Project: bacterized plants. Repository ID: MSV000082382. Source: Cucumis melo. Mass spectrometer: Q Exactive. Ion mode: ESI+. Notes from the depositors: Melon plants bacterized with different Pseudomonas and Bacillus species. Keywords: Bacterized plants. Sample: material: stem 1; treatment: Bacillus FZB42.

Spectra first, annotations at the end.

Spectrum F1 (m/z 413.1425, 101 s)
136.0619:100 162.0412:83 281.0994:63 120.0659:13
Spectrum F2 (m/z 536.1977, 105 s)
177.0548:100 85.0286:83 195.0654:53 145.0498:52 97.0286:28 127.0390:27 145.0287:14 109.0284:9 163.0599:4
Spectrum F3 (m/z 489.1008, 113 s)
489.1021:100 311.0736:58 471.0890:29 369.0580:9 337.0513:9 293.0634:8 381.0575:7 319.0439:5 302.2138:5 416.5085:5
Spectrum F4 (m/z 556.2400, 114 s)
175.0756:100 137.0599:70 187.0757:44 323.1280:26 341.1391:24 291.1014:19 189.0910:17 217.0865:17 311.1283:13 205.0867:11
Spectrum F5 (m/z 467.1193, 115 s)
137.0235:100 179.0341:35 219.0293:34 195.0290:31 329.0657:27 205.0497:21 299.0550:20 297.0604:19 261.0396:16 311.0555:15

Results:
F1 (413.1425): [M+H]+, C15H20N6O8, OC(=O)C(NC(=O)Nc1ncnc2c1ncn2C1OC(CO)C(O)C1O)C(C)O, N6-Threonylcarbamoyladenosine [level 2]. Class: Nucleosides, nucleotides, and analogues / Purine nucleosides.
Assigned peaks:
  m/z 120.0659 C4H10NO3+
  m/z 136.0619 C5H6N5+ protonated adenine
  m/z 162.0412 C6H4N5O+
  m/z 281.0994 C10H13N6O4+ (loss of C5H8O4)
F2 (536.1977): Ion C22H34NO14+, likely [M+NH4]+ of C22H30O14; structure open. Likely class: Organooxygen compounds. Confidence 1.00.
Assigned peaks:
  m/z 85.0286 C4H5O2+
  m/z 97.0286 C5H5O2+
  m/z 109.0284 C6H5O2+
  m/z 127.0390 C6H7O3+
  m/z 145.0287 C9H5O2+
  m/z 145.0498 C6H9O4+
  m/z 163.0599 C6H11O5+
  m/z 177.0548 C10H9O3+
  m/z 195.0654 C10H11O4+
Ranked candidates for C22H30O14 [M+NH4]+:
  COc1cc(C=CC(=O)O)ccc1OC1OC(COC2OC(CO)C(O)C(O)C2O)C(O)C(O)C1O (in silico), p=0.07
  COc1cc(C=CC(=O)O)ccc1OC1OC(CO)C(OC2OC(CO)C(O)C(O)C2O)C(O)C1O, p=0.04
  COc1cc(C=CC(=O)O)ccc1OC1OC(CO)C(O)C(O)C1OC1OC(CO)C(O)C(O)C1O (in silico), p=0.03
  something else, p=0.86
F3 (489.1008): Ion C21H22NaO12+, likely [M+Na]+ of C21H22O12; structure open. Confidence 0.95.
Assigned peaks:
  m/z 293.0634 C12H14NaO7+ (loss of C9H8O5)
  m/z 311.0736 C12H16NaO8+ (loss of C9H6O4)
  m/z 369.0580 C17H14NaO8+ (loss of C4H8O4)
  m/z 381.0575 C18H14NaO8+ (loss of C3H8O4)
  m/z 471.0890 C21H20NaO11+ (loss of H2O)
  m/z 489.1021 precursor
F4 (556.2400): [M+NH4]+ of C26H34O12; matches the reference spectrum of COc1cc(C(O)C2COC(c3ccc(OC4OC(CO)C(O)C(O)C4O)c(OC)c3)C2CO)ccc1O. Regioisomers cannot be ruled out by MS2. Class: Lignans, neolignans and related compounds / Lignan glycosides.
Assigned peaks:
  m/z 137.0599 C8H9O2+
  m/z 175.0756 C11H11O2+
  m/z 187.0757 C12H11O2+
  m/z 189.0910 C12H13O2+
  m/z 205.0867 C12H13O3+
  m/z 217.0865 C13H13O3+
  m/z 291.1014 C19H15O3+
F5 (467.1193): Ion C21H23O12+, likely [M+H]+ of C21H22O12; structure open. Confidence 0.99.
Assigned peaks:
  m/z 137.0235 C7H5O3+
  m/z 179.0341 C9H7O4+
  m/z 195.0290 C9H7O5+
  m/z 205.0497 C11H9O4+
  m/z 219.0293 C11H7O5+
  m/z 261.0396 C13H9O6+
  m/z 297.0604 C13H13O8+ (loss of C8H10O4)
  m/z 299.0550 C16H11O6+ (loss of C5H12O6)
  m/z 329.0657 C17H13O7+ (loss of C4H10O5)
